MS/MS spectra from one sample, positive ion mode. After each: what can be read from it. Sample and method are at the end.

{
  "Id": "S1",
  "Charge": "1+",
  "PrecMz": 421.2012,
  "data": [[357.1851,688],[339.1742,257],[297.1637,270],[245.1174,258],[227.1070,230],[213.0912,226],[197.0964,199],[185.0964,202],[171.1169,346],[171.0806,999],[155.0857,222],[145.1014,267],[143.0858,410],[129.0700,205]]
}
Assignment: The ion is C26H29O5+. Retention 560 s.
Peaks:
- 129.0700 = C10H9+
- 143.0858 = C11H11+
- 145.1014 = C11H13+
- 155.0857 = C12H11+
- 171.0806 = C12H11O+
- 171.1169 = C13H15+
- 185.0964 = C13H13O+
- 197.0964 = C14H13O+
- 213.0912 = C14H13O2+
- 227.1070 = C15H15O2+ (loss of C11H14O3)
- 245.1174 = C15H17O3+ (loss of C11H12O2)
- 297.1637 = C23H21+ (loss of C3H8O5)
- 339.1742 = C25H23O+ (loss of CH6O4)
- 357.1851 = C25H25O2+ (loss of CH2O2 + H2O)

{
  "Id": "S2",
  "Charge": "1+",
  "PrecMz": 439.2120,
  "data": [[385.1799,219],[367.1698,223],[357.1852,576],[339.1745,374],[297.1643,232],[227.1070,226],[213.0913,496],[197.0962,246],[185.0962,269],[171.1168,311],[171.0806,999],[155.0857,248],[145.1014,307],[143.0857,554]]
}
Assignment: The ion is C26H31O6+. Retention 560 s.
Peaks:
- 143.0857 = C11H11+
- 145.1014 = C11H13+
- 155.0857 = C12H11+
- 171.0806 = C12H11O+
- 171.1168 = C13H15+
- 185.0962 = C13H13O+
- 197.0962 = C14H13O+
- 213.0913 = C14H13O2+
- 227.1070 = C15H15O2+
- 297.1643 = C23H21+ (loss of C3H10O6)
- 339.1745 = C25H23O+ (loss of CH8O5)
- 357.1852 = C25H25O2+ (loss of CH6O4)
- 367.1698 = C26H23O2+ (loss of H8O4)
- 385.1799 = C26H25O3+ (loss of 3 H2O)

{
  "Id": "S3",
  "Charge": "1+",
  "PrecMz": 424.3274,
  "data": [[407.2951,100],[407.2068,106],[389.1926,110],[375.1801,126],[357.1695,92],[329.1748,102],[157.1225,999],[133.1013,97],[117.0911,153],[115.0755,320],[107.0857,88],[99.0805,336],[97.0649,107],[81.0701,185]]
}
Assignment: Ion C21H46NO7+, likely [M+NH4]+ of C21H42O7; structure open. Likely class: Organooxygen compounds. Retention 564 s.
Candidates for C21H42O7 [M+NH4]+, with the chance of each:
- C=CCOCC(C)OCC(C)OCC(C)OCC(C)OCC(C)OCC(C)O (41%)
- none of these (59%)
Peaks:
- 81.0701 = C6H9+
- 97.0649 = C6H9O+
- 99.0805 = C6H11O+
- 107.0857 = C8H11+
- 115.0755 = C6H11O2+
- 117.0911 = C6H13O2+
- 133.1013 = C10H13+
- 157.1225 = C9H17O2+

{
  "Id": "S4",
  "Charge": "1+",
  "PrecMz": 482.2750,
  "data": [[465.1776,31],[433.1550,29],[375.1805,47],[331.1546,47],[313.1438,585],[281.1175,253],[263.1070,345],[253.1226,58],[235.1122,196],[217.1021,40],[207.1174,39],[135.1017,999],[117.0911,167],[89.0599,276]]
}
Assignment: Ion C25H40NO8+, likely [M+NH4]+ of C25H36O8; structure open. Retention 584 s.
Peaks:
- 89.0599 = C4H9O2+
- 117.0911 = C6H13O2+
- 135.1017 = C6H15O3+
- 217.1021 = C17H13+
- 235.1122 = C17H15O+
- 253.1226 = C17H17O2+
- 263.1070 = C18H15O2+

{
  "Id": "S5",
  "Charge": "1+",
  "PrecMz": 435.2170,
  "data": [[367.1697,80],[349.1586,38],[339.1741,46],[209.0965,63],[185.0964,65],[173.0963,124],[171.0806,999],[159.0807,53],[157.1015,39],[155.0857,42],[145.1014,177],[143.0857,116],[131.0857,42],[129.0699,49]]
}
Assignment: The ion is C27H31O5+. Retention 591 s.
Peaks:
- 129.0699 = C10H9+
- 131.0857 = C10H11+
- 143.0857 = C11H11+
- 145.1014 = C11H13+
- 155.0857 = C12H11+
- 159.0807 = C11H11O+
- 171.0806 = C12H11O+
- 173.0963 = C12H13O+
- 185.0964 = C13H13O+
- 209.0965 = C15H13O+
- 339.1741 = C25H23O+ (loss of C2H8O4)
- 367.1697 = C26H23O2+ (loss of CH8O3)

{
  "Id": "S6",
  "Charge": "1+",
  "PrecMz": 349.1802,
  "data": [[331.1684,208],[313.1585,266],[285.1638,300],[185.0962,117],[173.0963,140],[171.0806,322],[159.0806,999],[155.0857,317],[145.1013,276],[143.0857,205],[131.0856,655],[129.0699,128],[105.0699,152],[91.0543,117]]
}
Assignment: The ion is C23H25O3+. Retention 592 s.
Peaks:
- 91.0543 = C7H7+
- 105.0699 = C8H9+
- 129.0699 = C10H9+
- 131.0856 = C10H11+
- 143.0857 = C11H11+
- 145.1013 = C11H13+
- 155.0857 = C12H11+ (loss of C11H14O3)
- 159.0806 = C11H11O+ (loss of C12H14O2)
- 171.0806 = C12H11O+ (loss of C11H14O2)
- 173.0963 = C12H13O+ (loss of C11H12O2)
- 185.0962 = C13H13O+ (loss of C10H12O2)
- 285.1638 = C22H21+ (loss of CH2O2 + H2O)
- 313.1585 = C23H21O+ (loss of 2 H2O)

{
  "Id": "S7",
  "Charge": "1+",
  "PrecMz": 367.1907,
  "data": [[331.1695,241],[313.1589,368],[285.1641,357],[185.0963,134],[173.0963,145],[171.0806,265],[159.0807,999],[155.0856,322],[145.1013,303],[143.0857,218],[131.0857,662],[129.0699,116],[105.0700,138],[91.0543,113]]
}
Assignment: The ion is C23H27O4+. Retention 593 s.
Peaks:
- 91.0543 = C7H7+
- 105.0700 = C8H9+
- 129.0699 = C10H9+
- 131.0857 = C10H11+
- 143.0857 = C11H11+
- 145.1013 = C11H13+
- 155.0856 = C12H11+
- 159.0807 = C11H11O+
- 171.0806 = C12H11O+ (loss of C11H16O3)
- 173.0963 = C12H13O+ (loss of C11H14O3)
- 185.0963 = C13H13O+ (loss of C10H14O3)
- 285.1641 = C22H21+ (loss of CH6O4)
- 313.1589 = C23H21O+ (loss of 3 H2O)
- 331.1695 = C23H23O2+ (loss of 2 H2O)

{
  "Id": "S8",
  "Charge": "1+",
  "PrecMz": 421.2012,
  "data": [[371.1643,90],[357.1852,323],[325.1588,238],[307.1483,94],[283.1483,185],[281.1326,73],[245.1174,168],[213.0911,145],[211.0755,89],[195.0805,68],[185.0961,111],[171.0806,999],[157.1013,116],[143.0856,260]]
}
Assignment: The ion is C26H29O5+. Retention 595 s.
Peaks:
- 143.0856 = C11H11+
- 157.1013 = C12H13+
- 171.0806 = C12H11O+
- 185.0961 = C13H13O+
- 195.0805 = C14H11O+
- 211.0755 = C14H11O2+
- 213.0911 = C14H13O2+
- 245.1174 = C15H17O3+ (loss of C11H12O2)
- 283.1483 = C22H19+ (loss of C4H10O5)
- 307.1483 = C24H19+ (loss of C2H10O5)
- 325.1588 = C24H21O+ (loss of C2H8O4)
- 357.1852 = C25H25O2+ (loss of CH2O2 + H2O)
- 371.1643 = C25H23O3+ (loss of CH6O2)

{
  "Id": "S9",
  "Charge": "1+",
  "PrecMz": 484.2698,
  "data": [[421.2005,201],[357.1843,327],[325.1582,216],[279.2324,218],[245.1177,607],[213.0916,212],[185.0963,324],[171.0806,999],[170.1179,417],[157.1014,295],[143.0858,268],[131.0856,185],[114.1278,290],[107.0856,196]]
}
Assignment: The ion is C28H38NO6+. Retention 595 s.
Peaks:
- 107.0856 = C8H11+
- 131.0856 = C10H11+
- 143.0858 = C11H11+
- 157.1014 = C12H13+
- 170.1179 = C9H16NO2+
- 171.0806 = C12H11O+
- 185.0963 = C13H13O+
- 213.0916 = C14H13O2+
- 245.1177 = C15H17O3+
- 279.2324 = C18H31O2+
- 357.1843 = C25H25O2+ (loss of C3H13NO4)
- 421.2005 = C26H29O5+ (loss of C2H9NO)

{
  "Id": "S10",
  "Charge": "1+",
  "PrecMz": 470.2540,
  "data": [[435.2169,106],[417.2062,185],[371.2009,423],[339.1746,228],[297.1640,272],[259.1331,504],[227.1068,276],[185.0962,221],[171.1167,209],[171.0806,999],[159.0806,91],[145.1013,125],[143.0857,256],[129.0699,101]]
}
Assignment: Ion C27H36NO6+, likely [M+NH4]+ of C27H32O6; structure open. Retention 599 s.
Peaks:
- 129.0699 = C10H9+
- 143.0857 = C11H11+
- 145.1013 = C11H13+
- 159.0806 = C11H11O+
- 171.0806 = C12H11O+
- 171.1167 = C13H15+
- 185.0962 = C13H13O+
- 227.1068 = C15H15O2+
- 259.1331 = C16H19O3+
- 339.1746 = C25H23O+ (loss of C2H13NO5)
- 371.2009 = C26H27O2+ (loss of CH9NO4)
- 417.2062 = C27H29O4+ (loss of 2 H2O + NH3)
- 435.2169 = C27H31O5+ (loss of H2O + NH3)

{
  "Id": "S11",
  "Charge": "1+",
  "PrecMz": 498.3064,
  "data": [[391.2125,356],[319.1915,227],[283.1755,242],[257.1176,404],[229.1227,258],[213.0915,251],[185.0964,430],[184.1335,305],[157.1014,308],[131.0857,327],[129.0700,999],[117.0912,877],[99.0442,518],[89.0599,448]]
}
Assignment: The ion is C26H44NO8+. Retention 612 s.
Peaks:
- 89.0599 = C4H9O2+
- 99.0442 = C5H7O2+
- 117.0912 = C6H13O2+
- 129.0700 = C10H9+
- 131.0857 = C10H11+
- 157.1014 = C12H13+
- 184.1335 = C10H18NO2+
- 185.0964 = C13H13O+
- 213.0915 = C14H13O2+
- 229.1227 = C15H17O2+
- 257.1176 = C16H17O3+
- 283.1755 = C12H27O7+
- 319.1915 = C19H27O4+ (loss of C7H17NO4)

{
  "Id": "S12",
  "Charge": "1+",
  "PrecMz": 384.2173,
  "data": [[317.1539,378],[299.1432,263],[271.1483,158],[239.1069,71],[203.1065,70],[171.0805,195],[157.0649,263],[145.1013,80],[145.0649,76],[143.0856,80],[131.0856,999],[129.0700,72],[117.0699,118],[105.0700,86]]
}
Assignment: The ion is C23H30NO4+. Retention 617 s.
Peaks:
- 105.0700 = C8H9+
- 117.0699 = C9H9+
- 129.0700 = C10H9+
- 131.0856 = C10H11+
- 143.0856 = C11H11+
- 145.0649 = C10H9O+
- 145.1013 = C11H13+
- 157.0649 = C11H9O+
- 171.0805 = C12H11O+
- 203.1065 = C13H15O2+ (loss of C10H15NO2)
- 239.1069 = C16H15O2+ (loss of C7H15NO2)
- 271.1483 = C21H19+ (loss of C2H11NO4)
- 299.1432 = C22H19O+ (loss of CH11NO3)
- 317.1539 = C22H21O2+ (loss of CH9NO2)

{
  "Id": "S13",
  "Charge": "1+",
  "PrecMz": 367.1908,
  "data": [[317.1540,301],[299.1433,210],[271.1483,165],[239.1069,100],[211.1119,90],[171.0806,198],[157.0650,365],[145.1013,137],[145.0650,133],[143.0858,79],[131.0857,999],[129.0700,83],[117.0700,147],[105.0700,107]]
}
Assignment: The ion is C23H27O4+. Retention 622 s.
Peaks:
- 105.0700 = C8H9+
- 117.0700 = C9H9+
- 129.0700 = C10H9+
- 131.0857 = C10H11+
- 143.0858 = C11H11+
- 145.0650 = C10H9O+
- 145.1013 = C11H13+
- 157.0650 = C11H9O+
- 171.0806 = C12H11O+ (loss of C11H16O3)
- 211.1119 = C15H15O+ (loss of C8H12O3)
- 239.1069 = C16H15O2+ (loss of C7H12O2)
- 271.1483 = C21H19+ (loss of C2H8O4)
- 299.1433 = C22H19O+ (loss of CH8O3)
- 317.1540 = C22H21O2+ (loss of CH6O2)

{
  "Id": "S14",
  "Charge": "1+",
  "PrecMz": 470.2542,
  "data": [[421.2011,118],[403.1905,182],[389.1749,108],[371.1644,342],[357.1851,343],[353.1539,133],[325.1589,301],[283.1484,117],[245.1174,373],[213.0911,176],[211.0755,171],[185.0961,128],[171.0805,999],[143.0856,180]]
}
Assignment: Ion C27H36NO6+, likely [M+NH4]+ of C27H32O6; structure open. Retention 623 s.
Peaks:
- 143.0856 = C11H11+
- 171.0805 = C12H11O+
- 185.0961 = C13H13O+
- 211.0755 = C14H11O2+
- 213.0911 = C14H13O2+
- 245.1174 = C15H17O3+
- 325.1589 = C24H21O+ (loss of C3H15NO5)
- 353.1539 = C25H21O2+ (loss of C2H15NO4)
- 357.1851 = C25H25O2+ (loss of C2H11NO4)
- 371.1644 = C25H23O3+ (loss of C2H13NO3)
- 389.1749 = C25H25O4+ (loss of C2H11NO2)
- 403.1905 = C26H27O4+ (loss of CH9NO2)
- 421.2011 = C26H29O5+ (loss of CH7NO)

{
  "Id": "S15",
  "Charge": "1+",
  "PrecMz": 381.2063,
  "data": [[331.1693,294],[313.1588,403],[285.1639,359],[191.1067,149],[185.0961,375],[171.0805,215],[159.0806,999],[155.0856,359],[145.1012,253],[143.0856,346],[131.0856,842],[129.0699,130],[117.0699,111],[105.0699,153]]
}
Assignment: The ion is C24H29O4+. Retention 624 s.
Peaks:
- 105.0699 = C8H9+
- 117.0699 = C9H9+
- 129.0699 = C10H9+
- 131.0856 = C10H11+
- 143.0856 = C11H11+
- 145.1012 = C11H13+
- 155.0856 = C12H11+
- 159.0806 = C11H11O+
- 171.0805 = C12H11O+
- 185.0961 = C13H13O+ (loss of C11H16O3)
- 191.1067 = C12H15O2+ (loss of C12H14O2)
- 285.1639 = C22H21+ (loss of C2H8O4)
- 313.1588 = C23H21O+ (loss of CH8O3)
- 331.1693 = C23H23O2+ (loss of CH6O2)

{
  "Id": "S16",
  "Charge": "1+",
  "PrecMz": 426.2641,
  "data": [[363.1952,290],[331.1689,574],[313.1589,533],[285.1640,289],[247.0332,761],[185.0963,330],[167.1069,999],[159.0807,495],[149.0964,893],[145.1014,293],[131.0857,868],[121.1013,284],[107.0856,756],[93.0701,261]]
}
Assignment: The ion is C26H36NO4+. Retention 624 s.
Peaks:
- 93.0701 = C7H9+
- 107.0856 = C8H11+
- 121.1013 = C9H13+
- 131.0857 = C10H11+
- 145.1014 = C11H13+
- 149.0964 = C10H13O+
- 159.0807 = C11H11O+
- 167.1069 = C10H15O2+
- 185.0963 = C13H13O+
- 313.1589 = C23H21O+ (loss of C3H15NO3)
- 331.1689 = C23H23O2+ (loss of C3H13NO2)
- 363.1952 = C24H27O3+ (loss of C2H9NO)

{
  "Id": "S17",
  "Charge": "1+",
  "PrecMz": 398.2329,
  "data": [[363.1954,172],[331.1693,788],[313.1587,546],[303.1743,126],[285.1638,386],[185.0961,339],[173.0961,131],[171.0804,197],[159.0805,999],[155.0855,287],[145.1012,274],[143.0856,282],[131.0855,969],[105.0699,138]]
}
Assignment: The ion is C24H32NO4+. Retention 625 s.
Peaks:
- 105.0699 = C8H9+
- 131.0855 = C10H11+
- 143.0856 = C11H11+
- 145.1012 = C11H13+
- 155.0855 = C12H11+
- 159.0805 = C11H11O+
- 171.0804 = C12H11O+
- 173.0961 = C12H13O+
- 185.0961 = C13H13O+
- 285.1638 = C22H21+ (loss of C2H11NO4)
- 303.1743 = C22H23O+ (loss of C2H9NO3)
- 313.1587 = C23H21O+ (loss of CH11NO3)
- 331.1693 = C23H23O2+ (loss of CH9NO2)
- 363.1954 = C24H27O3+ (loss of H2O + NH3)

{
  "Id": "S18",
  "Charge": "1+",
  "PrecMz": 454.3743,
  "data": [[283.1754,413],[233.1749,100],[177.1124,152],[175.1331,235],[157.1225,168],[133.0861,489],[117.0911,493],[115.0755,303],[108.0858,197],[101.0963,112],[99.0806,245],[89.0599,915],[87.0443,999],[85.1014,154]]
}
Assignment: Ion C23H52NO7+, likely [M+NH4]+ of C23H48O7; structure open. Retention 640 s.
Peaks:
- 85.1014 = C6H13+
- 87.0443 = C4H7O2+
- 89.0599 = C4H9O2+
- 99.0806 = C6H11O+
- 101.0963 = C6H13O+
- 115.0755 = C6H11O2+
- 117.0911 = C6H13O2+
- 133.0861 = C6H13O3+
- 157.1225 = C9H17O2+
- 175.1331 = C9H19O3+
- 177.1124 = C8H17O4+
- 233.1749 = C12H25O4+
- 283.1754 = C12H27O7+ (loss of C11H25N)

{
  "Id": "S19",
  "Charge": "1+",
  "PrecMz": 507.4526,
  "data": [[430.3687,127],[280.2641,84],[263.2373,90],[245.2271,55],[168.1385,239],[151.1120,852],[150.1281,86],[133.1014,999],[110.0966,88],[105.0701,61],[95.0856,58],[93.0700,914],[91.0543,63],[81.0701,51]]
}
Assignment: The ion is C31H59N2O3+. This ion alone may not settle the call. Retention 692 s.
Peaks:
- 81.0701 = C6H9+
- 91.0543 = C7H7+
- 93.0700 = C7H9+
- 95.0856 = C7H11+
- 105.0701 = C8H9+
- 110.0966 = C7H12N+
- 133.1014 = C10H13+
- 150.1281 = C10H16N+
- 151.1120 = C10H15O+
- 168.1385 = C10H18NO+
- 245.2271 = C18H29+
- 263.2373 = C18H31O+
- 280.2641 = C18H34NO+
- 430.3687 = C28H48NO2+ (loss of C3H11NO)

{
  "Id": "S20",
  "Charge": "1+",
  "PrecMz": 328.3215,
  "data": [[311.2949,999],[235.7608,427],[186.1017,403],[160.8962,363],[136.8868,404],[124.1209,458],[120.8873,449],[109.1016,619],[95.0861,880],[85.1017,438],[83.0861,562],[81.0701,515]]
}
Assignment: The ion is C20H42NO2+. Retention 693 s.
Peaks:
- 81.0701 = C6H9+
- 83.0861 = C6H11+
- 85.1017 = C6H13+
- 95.0861 = C7H11+
- 109.1016 = C8H13+
- 311.2949 = C20H39O2+ (loss of NH3)

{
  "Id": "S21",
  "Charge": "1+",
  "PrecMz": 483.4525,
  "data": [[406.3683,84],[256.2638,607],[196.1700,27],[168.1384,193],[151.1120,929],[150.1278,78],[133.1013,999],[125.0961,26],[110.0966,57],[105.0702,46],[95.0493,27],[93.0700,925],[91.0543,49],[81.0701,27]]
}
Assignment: The ion is C29H59N2O3+. This ion alone may not settle the call. Retention 708 s.
Peaks:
- 91.0543 = C7H7+
- 93.0700 = C7H9+
- 105.0702 = C8H9+
- 110.0966 = C7H12N+
- 133.1013 = C10H13+
- 150.1278 = C10H16N+
- 151.1120 = C10H15O+
- 168.1384 = C10H18NO+
- 256.2638 = C16H34NO+
- 406.3683 = C26H48NO2+ (loss of C3H11NO)

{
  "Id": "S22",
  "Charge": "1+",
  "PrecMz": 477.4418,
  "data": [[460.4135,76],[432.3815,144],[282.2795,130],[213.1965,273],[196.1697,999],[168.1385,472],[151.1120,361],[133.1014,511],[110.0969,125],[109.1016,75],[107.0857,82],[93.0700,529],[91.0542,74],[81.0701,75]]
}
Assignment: The ion is C30H57N2O2+. Retention 713 s.
Peaks:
- 81.0701 = C6H9+
- 91.0542 = C7H7+
- 93.0700 = C7H9+
- 107.0857 = C8H11+
- 109.1016 = C8H13+
- 110.0969 = C7H12N+
- 133.1014 = C10H13+
- 151.1120 = C10H15O+
- 168.1385 = C10H18NO+
- 196.1697 = C12H22NO+
- 213.1965 = C12H25N2O+
- 282.2795 = C18H36NO+ (loss of C12H21NO)

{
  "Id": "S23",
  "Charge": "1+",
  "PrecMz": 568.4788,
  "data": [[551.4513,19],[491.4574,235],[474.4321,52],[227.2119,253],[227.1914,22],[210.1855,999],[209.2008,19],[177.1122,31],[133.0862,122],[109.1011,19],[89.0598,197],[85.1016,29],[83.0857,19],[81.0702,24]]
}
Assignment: The ion is C30H66NO8+. Likely class: Organooxygen compounds. Retention 720 s.
Peaks:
- 210.1855 = C13H24NO+

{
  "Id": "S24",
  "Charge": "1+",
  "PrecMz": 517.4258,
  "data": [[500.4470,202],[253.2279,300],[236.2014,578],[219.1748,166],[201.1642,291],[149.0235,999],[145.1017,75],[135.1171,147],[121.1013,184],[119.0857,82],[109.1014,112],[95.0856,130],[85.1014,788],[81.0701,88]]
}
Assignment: The ion is C33H57O4+. This ion alone may not settle the call. Retention 733 s.
Peaks:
- 81.0701 = C6H9+
- 85.1014 = C6H13+
- 95.0856 = C7H11+
- 109.1014 = C8H13+
- 119.0857 = C9H11+
- 121.1013 = C9H13+
- 135.1171 = C10H15+
- 145.1017 = C11H13+
- 149.0235 = C8H5O3+
- 201.1642 = C15H21+
- 219.1748 = C15H23O+

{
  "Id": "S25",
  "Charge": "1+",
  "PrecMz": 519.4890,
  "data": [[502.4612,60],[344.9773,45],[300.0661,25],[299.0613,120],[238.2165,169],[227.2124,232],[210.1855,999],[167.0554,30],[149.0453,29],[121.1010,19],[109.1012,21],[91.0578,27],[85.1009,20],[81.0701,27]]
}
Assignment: The ion is C33H63N2O2+. Retention 763 s.
Peaks:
- 210.1855 = C13H24NO+
- 227.2124 = C13H27N2O+
- 238.2165 = C15H28NO+
- 502.4612 = C33H60NO2+ (loss of NH3)

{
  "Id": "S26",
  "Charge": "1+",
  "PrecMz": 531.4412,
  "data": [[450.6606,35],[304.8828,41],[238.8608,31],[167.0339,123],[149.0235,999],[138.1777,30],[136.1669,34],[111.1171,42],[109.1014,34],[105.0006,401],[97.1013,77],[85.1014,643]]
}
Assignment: The ion is C34H59O4+. Retention 769 s.
Peaks:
- 85.1014 = C6H13+
- 97.1013 = C7H13+
- 111.1171 = C8H15+
- 149.0235 = C8H5O3+
- 167.0339 = C8H7O4+

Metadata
Source given for the study: environmental samples
Instrument: Q Exactive
Study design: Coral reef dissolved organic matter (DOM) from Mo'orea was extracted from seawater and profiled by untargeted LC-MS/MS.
Setting: coral reef, Mo'orea
Method: Q Exactive LC-MS/MS, PPL extract
Material: seawater DOM (PPL extract)
Title: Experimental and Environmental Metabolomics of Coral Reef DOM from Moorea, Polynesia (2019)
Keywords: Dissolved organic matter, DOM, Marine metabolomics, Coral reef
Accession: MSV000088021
